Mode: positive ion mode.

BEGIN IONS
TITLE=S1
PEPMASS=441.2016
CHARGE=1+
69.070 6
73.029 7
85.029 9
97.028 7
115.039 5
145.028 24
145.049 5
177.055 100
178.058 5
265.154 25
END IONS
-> [M+H]+ of C24H28N2O6. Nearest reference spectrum Diferuloyl putrescine, COc1cc(C=CC(=O)NCCCCNC(=O)C=Cc2ccc(O)c(OC)c2)ccc1O; the fit is partial, so an isomer is as likely. Compound class: Benzenoids / Phenols. RT = 3.6 min.
Peak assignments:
  m/z 145.028 C9H5O2+
  m/z 177.055 C10H9O3+
  m/z 265.154 C14H21N2O3+

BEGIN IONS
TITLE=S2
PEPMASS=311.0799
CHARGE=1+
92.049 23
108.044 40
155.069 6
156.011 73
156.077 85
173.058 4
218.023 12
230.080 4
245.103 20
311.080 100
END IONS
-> [M+H]+ of Sulfadimethoxine (C12H14N4O4S); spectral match. COc1cc(NS(=O)(=O)c2ccc(N)cc2)nc(OC)n1 Ambiguous: Sulfadoxine (COc1ncnc(NS(=O)(=O)c2ccc(N)cc2)c1OC) fits too. (Benzene and substituted derivatives). RT = 3.5 min.
Peak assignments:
  m/z 92.049 C6H6N+
  m/z 108.044 C6H6NO+
  m/z 156.011 C6H6NO2S+
  m/z 156.077 C6H10N3O2+
  m/z 218.023 C6H8N3O4S+ (loss of C6H7N)
  m/z 245.103 C12H13N4O2+ (loss of H2O2S)
  m/z 311.080 C12H15N4O4S+ precursor

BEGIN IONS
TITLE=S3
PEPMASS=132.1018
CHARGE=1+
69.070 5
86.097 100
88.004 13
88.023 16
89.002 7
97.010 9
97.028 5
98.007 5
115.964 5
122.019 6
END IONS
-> Ion C6H14NO2+, likely [M+H]+ of C6H13NO2; structure open. Class: Carboxylic acids and derivatives. RT = 4.1 min.
Ranked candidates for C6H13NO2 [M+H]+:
  Leucine, CC(C)CC(N)C(=O)O (0.50)
  Isoleucine, CCC(C)C(N)C(=O)O (0.08)
  Norleucine, CCCCC(N)C(=O)O (0.03)
  something else (0.39)
Peak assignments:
  m/z 69.070 C5H9+ (loss of CH5NO2)
  m/z 86.097 C5H12N+ (loss of CH2O2)

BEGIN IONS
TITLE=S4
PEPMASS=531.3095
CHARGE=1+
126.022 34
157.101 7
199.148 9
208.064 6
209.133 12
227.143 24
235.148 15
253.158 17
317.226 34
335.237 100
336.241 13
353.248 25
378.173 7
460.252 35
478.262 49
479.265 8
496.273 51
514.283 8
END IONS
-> Ion C26H47N2O7S+, likely [M+NH4]+ of C26H43NO7S; structure open. Class: Steroids and steroid derivatives. RT = 3.8 min.
Ranked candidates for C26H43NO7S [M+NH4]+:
  7-oxo-taurodeoxycholate, CC(CCC(=O)NCCS(=O)(=O)O)C1CCC2C3C(=O)CC4CC(O)CCC4(C)C3CC(O)C12C (0.44)
  something else (0.56)
Peak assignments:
  m/z 126.022 C2H8NO3S+
  m/z 157.101 C12H13+
  m/z 199.148 C15H19+
  m/z 208.064 C7H14NO4S+
  m/z 227.143 C16H19O+
  m/z 460.252 C26H38NO4S+ (loss of H9NO3)
  m/z 478.262 C26H40NO5S+ (loss of 2 H2O + NH3)
  m/z 496.273 C26H42NO6S+ (loss of H2O + NH3)
  m/z 514.283 C26H44NO7S+ (loss of NH3)

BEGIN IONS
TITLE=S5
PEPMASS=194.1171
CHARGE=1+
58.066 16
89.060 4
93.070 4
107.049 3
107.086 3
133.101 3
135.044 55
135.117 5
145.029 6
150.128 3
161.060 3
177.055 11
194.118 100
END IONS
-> Composition C11H16NO2+; not identified further. RT = 3.8 min.
Ranked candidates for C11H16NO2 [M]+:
  (4-carboxyphenyl)methyl-trimethylazanium, C[N+](C)(C)Cc1ccc(C(=O)O)cc1 (0.15)
  something else (0.85)
Peak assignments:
  m/z 58.066 C3H8N+
  m/z 93.070 C7H9+
  m/z 107.049 C7H7O+ (loss of C4H9NO)
  m/z 107.086 C8H11+ (loss of C3H5NO2)
  m/z 133.101 C10H13+ (loss of CH3NO2)
  m/z 135.044 C8H7O2+ (loss of C3H9N)
  m/z 135.117 C10H15+ (loss of CHNO2)
  m/z 150.128 C10H16N+ (loss of CO2)
  m/z 194.118 C11H16NO2+ precursor

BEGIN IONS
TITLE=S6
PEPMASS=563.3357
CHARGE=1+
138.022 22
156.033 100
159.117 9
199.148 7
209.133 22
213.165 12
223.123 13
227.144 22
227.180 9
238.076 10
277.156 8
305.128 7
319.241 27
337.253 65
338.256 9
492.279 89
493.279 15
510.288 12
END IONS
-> Ion C27H51N2O8S+, likely [M+NH4]+ of C27H47NO8S; structure open. Class: Steroids and steroid derivatives. RT = 4.1 min.
Ranked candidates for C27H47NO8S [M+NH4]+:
  CC(CCC(=O)NC(CO)CS(=O)(=O)O)C1CCC2C3C(O)CC4CC(O)CCC4(C)C3CC(O)C12C (0.45)
  CC(CCC(=O)NCC(O)CS(=O)(=O)O)C1CCC2C3C(O)CC4CC(O)CCC4(C)C3CC(O)C12C (in silico) (0.07)
  something else (0.48)
Peak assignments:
  m/z 138.022 C3H8NO3S+
  m/z 156.033 C3H10NO4S+
  m/z 159.117 C12H15+
  m/z 199.148 C15H19+
  m/z 213.165 C16H21+
  m/z 223.123 C15H15N2+
  m/z 227.144 C16H19O+
  m/z 227.180 C17H23+
  m/z 238.076 C8H16NO5S+
  m/z 277.156 C15H21N2O3+
  m/z 492.279 C27H42NO5S+ (loss of H9NO3)
  m/z 510.288 C27H44NO6S+ (loss of 2 H2O + NH3)

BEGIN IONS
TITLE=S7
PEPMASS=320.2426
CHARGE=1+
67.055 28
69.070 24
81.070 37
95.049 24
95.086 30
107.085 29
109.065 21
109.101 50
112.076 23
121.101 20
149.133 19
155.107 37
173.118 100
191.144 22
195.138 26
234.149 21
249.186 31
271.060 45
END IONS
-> Composition C16H34NO5+; not identified further. RT = 3.8 min.
Peak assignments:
  m/z 67.055 C5H7+
  m/z 69.070 C5H9+
  m/z 81.070 C6H9+
  m/z 95.049 C6H7O+
  m/z 95.086 C7H11+
  m/z 107.085 C8H11+
  m/z 109.065 C7H9O+
  m/z 109.101 C8H13+
  m/z 121.101 C9H13+
  m/z 149.133 C11H17+
  m/z 155.107 C9H15O2+
  m/z 173.118 C9H17O3+
  m/z 191.144 C13H19O+
  m/z 249.186 C16H25O2+ (loss of H9NO3)

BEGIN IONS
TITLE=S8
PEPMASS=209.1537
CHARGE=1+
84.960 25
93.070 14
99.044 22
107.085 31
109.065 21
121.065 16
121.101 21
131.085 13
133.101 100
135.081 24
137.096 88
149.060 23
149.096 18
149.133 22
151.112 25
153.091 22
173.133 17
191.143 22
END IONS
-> Composition C13H21O2+; not identified further. RT = 3.2 min.
Peak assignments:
  m/z 93.070 C7H9+
  m/z 99.044 C5H7O2+
  m/z 107.085 C8H11+
  m/z 109.065 C7H9O+
  m/z 121.065 C8H9O+ (loss of C5H12O)
  m/z 121.101 C9H13+ (loss of C4H8O2)
  m/z 131.085 C10H11+ (loss of C3H10O2)
  m/z 133.101 C10H13+ (loss of C3H8O2)
  m/z 135.081 C9H11O+ (loss of C4H10O)
  m/z 137.096 C9H13O+ (loss of C4H8O)
  m/z 149.096 C10H13O+ (loss of C3H8O)
  m/z 149.133 C11H17+ (loss of C2H4O2)
  m/z 151.112 C10H15O+ (loss of C3H6O)
  m/z 153.091 C9H13O2+ (loss of C4H8)
  m/z 173.133 C13H17+ (loss of 2 H2O)
  m/z 191.143 C13H19O+ (loss of H2O)

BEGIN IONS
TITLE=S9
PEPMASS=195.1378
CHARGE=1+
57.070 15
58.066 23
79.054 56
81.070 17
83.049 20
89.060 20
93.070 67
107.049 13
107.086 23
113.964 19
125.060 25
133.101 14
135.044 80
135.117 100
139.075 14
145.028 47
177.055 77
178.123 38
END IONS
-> Composition C12H19O2+; not identified further. RT = 3.6 min.
Peak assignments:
  m/z 57.070 C4H9+
  m/z 79.054 C6H7+
  m/z 81.070 C6H9+
  m/z 83.049 C5H7O+
  m/z 93.070 C7H9+
  m/z 107.049 C7H7O+ (loss of C5H12O)
  m/z 107.086 C8H11+ (loss of C4H8O2)
  m/z 125.060 C7H9O2+ (loss of C5H10)
  m/z 133.101 C10H13+ (loss of C2H6O2)
  m/z 135.117 C10H15+ (loss of C2H4O2)
  m/z 139.075 C8H11O2+ (loss of C4H8)

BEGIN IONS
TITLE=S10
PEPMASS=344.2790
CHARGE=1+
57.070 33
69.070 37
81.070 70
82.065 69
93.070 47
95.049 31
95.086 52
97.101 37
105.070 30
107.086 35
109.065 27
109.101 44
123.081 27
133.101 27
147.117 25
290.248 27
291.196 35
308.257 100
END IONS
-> Composition C19H38NO4+; not identified further. RT = 3.9 min.
Peak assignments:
  m/z 57.070 C4H9+
  m/z 69.070 C5H9+
  m/z 81.070 C6H9+
  m/z 82.065 C5H8N+
  m/z 93.070 C7H9+
  m/z 95.049 C6H7O+
  m/z 95.086 C7H11+
  m/z 97.101 C7H13+
  m/z 105.070 C8H9+
  m/z 107.086 C8H11+
  m/z 109.065 C7H9O+
  m/z 109.101 C8H13+
  m/z 123.081 C8H11O+
  m/z 133.101 C10H13+
  m/z 147.117 C11H15+
  m/z 290.248 C19H32NO+ (loss of 3 H2O)
  m/z 308.257 C19H34NO2+ (loss of 2 H2O)

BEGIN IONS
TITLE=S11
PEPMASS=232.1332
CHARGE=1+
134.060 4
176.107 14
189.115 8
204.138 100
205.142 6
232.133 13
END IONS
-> Composition C14H18NO2+; not identified further. RT = 4.1 min.
Peak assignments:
  m/z 134.060 C8H8NO+ (loss of C6H10O)
  m/z 176.107 C11H14NO+ (loss of C3H4O)
  m/z 204.138 C13H18NO+ (loss of CO)
  m/z 232.133 C14H18NO2+ precursor

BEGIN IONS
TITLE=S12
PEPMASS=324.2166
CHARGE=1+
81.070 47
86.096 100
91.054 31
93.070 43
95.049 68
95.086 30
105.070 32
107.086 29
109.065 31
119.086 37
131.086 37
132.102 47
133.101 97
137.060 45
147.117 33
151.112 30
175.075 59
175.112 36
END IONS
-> Tentative: JA-L-Ile (C18H29NO4, [M+H]+), CCC=CCC1C(=O)CCC1CC(=O)NC(C(=O)O)C(C)CC, or a close isomer. Class: Organic acids and derivatives > Carboxylic acids and derivatives. RT = 3.2 min.
Peak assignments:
  m/z 81.070 C6H9+
  m/z 86.096 C5H12N+
  m/z 91.054 C7H7+
  m/z 93.070 C7H9+
  m/z 95.049 C6H7O+
  m/z 95.086 C7H11+
  m/z 105.070 C8H9+
  m/z 107.086 C8H11+
  m/z 109.065 C7H9O+
  m/z 119.086 C9H11+
  m/z 131.086 C10H11+
  m/z 132.102 C6H14NO2+
  m/z 133.101 C10H13+
  m/z 147.117 C11H15+
  m/z 151.112 C10H15O+
  m/z 175.112 C12H15O+

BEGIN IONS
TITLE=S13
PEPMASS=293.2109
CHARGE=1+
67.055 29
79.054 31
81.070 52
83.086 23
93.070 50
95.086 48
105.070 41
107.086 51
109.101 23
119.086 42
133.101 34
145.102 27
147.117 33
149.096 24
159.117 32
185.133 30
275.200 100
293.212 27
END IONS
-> Composition C18H29O3+; not identified further. RT = 4.1 min.
Peak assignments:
  m/z 67.055 C5H7+
  m/z 79.054 C6H7+
  m/z 81.070 C6H9+
  m/z 83.086 C6H11+
  m/z 93.070 C7H9+
  m/z 95.086 C7H11+
  m/z 105.070 C8H9+
  m/z 107.086 C8H11+
  m/z 109.101 C8H13+
  m/z 119.086 C9H11+
  m/z 133.101 C10H13+
  m/z 145.102 C11H13+
  m/z 147.117 C11H15+
  m/z 149.096 C10H13O+
  m/z 159.117 C12H15+
  m/z 275.200 C18H27O2+ (loss of H2O)
  m/z 293.212 C18H29O3+ precursor

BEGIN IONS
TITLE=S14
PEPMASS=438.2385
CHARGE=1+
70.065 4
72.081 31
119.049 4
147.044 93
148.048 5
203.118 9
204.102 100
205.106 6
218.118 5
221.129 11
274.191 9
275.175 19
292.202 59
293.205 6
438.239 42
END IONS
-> [M+H]+ of C25H31N3O4. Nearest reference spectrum Dicoumaroyl Spermidine, O=C(C=Cc1ccc(O)cc1)NCCCCNCCCNC(=O)C=Cc1ccc(O)cc1; the fit is partial, so an isomer is as likely. (Benzenoids > Benzene and substituted derivatives). RT = 3.0 min.
Peak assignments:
  m/z 72.081 C4H10N+
  m/z 119.049 C8H7O+
  m/z 147.044 C9H7O2+
  m/z 203.118 C12H15N2O+
  m/z 204.102 C12H14NO2+
  m/z 221.129 C12H17N2O2+
  m/z 274.191 C16H24N3O+
  m/z 275.175 C16H23N2O2+
  m/z 292.202 C16H26N3O2+
  m/z 438.239 C25H32N3O4+ precursor

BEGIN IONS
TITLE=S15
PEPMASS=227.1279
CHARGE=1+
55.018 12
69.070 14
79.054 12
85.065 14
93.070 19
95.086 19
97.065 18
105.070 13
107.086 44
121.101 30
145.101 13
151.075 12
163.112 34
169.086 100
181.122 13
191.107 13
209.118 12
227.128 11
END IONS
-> Composition C12H19O4+; not identified further. RT = 3.3 min.
Peak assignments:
  m/z 55.018 C3H3O+
  m/z 69.070 C5H9+
  m/z 79.054 C6H7+
  m/z 85.065 C5H9O+
  m/z 93.070 C7H9+
  m/z 95.086 C7H11+
  m/z 97.065 C6H9O+
  m/z 105.070 C8H9+
  m/z 107.086 C8H11+
  m/z 121.101 C9H13+
  m/z 145.101 C11H13+ (loss of CH6O4)
  m/z 151.075 C9H11O2+ (loss of C3H8O2)
  m/z 163.112 C11H15O+ (loss of CH2O2 + H2O)
  m/z 169.086 C9H13O3+ (loss of C3H6O)
  m/z 181.122 C11H17O2+ (loss of CH2O2)
  m/z 191.107 C12H15O2+ (loss of 2 H2O)
  m/z 209.118 C12H17O3+ (loss of H2O)
  m/z 227.128 C12H19O4+ precursor

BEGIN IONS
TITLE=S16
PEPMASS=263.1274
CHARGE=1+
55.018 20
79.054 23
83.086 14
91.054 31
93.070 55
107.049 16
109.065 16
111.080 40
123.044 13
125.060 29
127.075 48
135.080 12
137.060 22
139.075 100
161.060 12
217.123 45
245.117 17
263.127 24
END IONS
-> Composition C15H19O4+; not identified further. RT = 3.4 min.
Peak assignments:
  m/z 55.018 C3H3O+
  m/z 79.054 C6H7+
  m/z 83.086 C6H11+
  m/z 91.054 C7H7+
  m/z 93.070 C7H9+
  m/z 107.049 C7H7O+
  m/z 109.065 C7H9O+
  m/z 111.080 C7H11O+
  m/z 123.044 C7H7O2+
  m/z 125.060 C7H9O2+
  m/z 127.075 C7H11O2+
  m/z 135.080 C9H11O+
  m/z 137.060 C8H9O2+
  m/z 139.075 C8H11O2+
  m/z 161.060 C10H9O2+
  m/z 217.123 C14H17O2+ (loss of CH2O2)
  m/z 245.117 C15H17O3+ (loss of H2O)
  m/z 263.127 C15H19O4+ precursor

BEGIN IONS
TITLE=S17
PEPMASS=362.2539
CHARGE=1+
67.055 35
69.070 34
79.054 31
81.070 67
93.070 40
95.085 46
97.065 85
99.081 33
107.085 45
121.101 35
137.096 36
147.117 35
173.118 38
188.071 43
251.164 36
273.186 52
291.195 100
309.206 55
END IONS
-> Composition C18H36NO6+; not identified further. RT = 3.5 min.
Peak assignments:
  m/z 67.055 C5H7+
  m/z 69.070 C5H9+
  m/z 79.054 C6H7+
  m/z 81.070 C6H9+
  m/z 93.070 C7H9+
  m/z 95.085 C7H11+
  m/z 97.065 C6H9O+
  m/z 99.081 C6H11O+
  m/z 107.085 C8H11+
  m/z 121.101 C9H13+
  m/z 137.096 C9H13O+
  m/z 147.117 C11H15+
  m/z 173.118 C9H17O3+
  m/z 251.164 C15H23O3+
  m/z 273.186 C18H25O2+ (loss of H11NO4)
  m/z 291.195 C18H27O3+ (loss of H9NO3)
  m/z 309.206 C18H29O4+ (loss of 2 H2O + NH3)

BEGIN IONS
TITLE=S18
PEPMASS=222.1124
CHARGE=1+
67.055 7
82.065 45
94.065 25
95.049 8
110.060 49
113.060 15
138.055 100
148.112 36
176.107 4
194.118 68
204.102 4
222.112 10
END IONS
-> Ion C12H16NO3+, likely [M+H]+ of C12H15NO3; structure open. RT = 3.5 min.
Peak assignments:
  m/z 67.055 C5H7+
  m/z 82.065 C5H8N+
  m/z 94.065 C6H8N+
  m/z 95.049 C6H7O+
  m/z 110.060 C6H8NO+
  m/z 113.060 C6H9O2+
  m/z 138.055 C7H8NO2+ (loss of C5H8O)
  m/z 148.112 C10H14N+ (loss of C2H2O3)
  m/z 176.107 C11H14NO+ (loss of CH2O2)
  m/z 194.118 C11H16NO2+ (loss of CO)
  m/z 204.102 C12H14NO2+ (loss of H2O)
  m/z 222.112 C12H16NO3+ precursor

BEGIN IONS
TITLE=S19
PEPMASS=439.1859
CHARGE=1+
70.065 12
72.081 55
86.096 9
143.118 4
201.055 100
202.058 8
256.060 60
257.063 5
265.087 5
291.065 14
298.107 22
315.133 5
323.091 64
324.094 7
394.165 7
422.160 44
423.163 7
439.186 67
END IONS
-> Best ion formula, uncertain: C24H27N2O6+. RT = 2.9 min.
Peak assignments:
  m/z 70.065 C4H8N+
  m/z 72.081 C4H10N+
  m/z 86.096 C5H12N+
  m/z 143.118 C7H15N2O+
  m/z 201.055 C12H9O3+
  m/z 256.060 C14H10NO4+
  m/z 265.087 C17H13O3+
  m/z 291.065 C18H11O4+
  m/z 298.107 C17H16NO4+
  m/z 315.133 C17H19N2O4+
  m/z 323.091 C19H15O5+
  m/z 394.165 C23H24NO5+ (loss of CH3NO)
  m/z 422.160 C24H24NO6+ (loss of NH3)
  m/z 439.186 C24H27N2O6+ precursor

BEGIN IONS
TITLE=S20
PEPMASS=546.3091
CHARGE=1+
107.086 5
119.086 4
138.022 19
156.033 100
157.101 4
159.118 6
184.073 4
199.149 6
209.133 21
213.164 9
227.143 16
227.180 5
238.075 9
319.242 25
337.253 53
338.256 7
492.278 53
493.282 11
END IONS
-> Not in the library, but it fragments like Cys-CA (CC(CCC(=O)NC(CS)C(=O)O)C1CCC2C3C(O)CC4CC(O)CCC4(C)C3CC(O)C12C) offset by +34.0055 = +H2O2. 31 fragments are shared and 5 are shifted. So [M+H]+ of C27H47NO8S. Likely change: two hydroxyls across a double bond. The link is tentative. RT = 4.0 min.
Peak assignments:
  m/z 107.086 C8H11+
  m/z 119.086 C9H11+
  m/z 156.033 C3H10NO4S+
  m/z 157.101 C12H13+
  m/z 159.118 C12H15+
  m/z 199.149 C15H19+
  m/z 209.133 C16H17+
  m/z 213.164 C16H21+
  m/z 227.143 C16H19O+
  m/z 227.180 C17H23+
  m/z 238.075 C8H16NO5S+
  m/z 319.242 C24H31+
  m/z 337.253 C24H33O+
  m/z 492.278 C27H42NO5S+ (loss of 3 H2O)
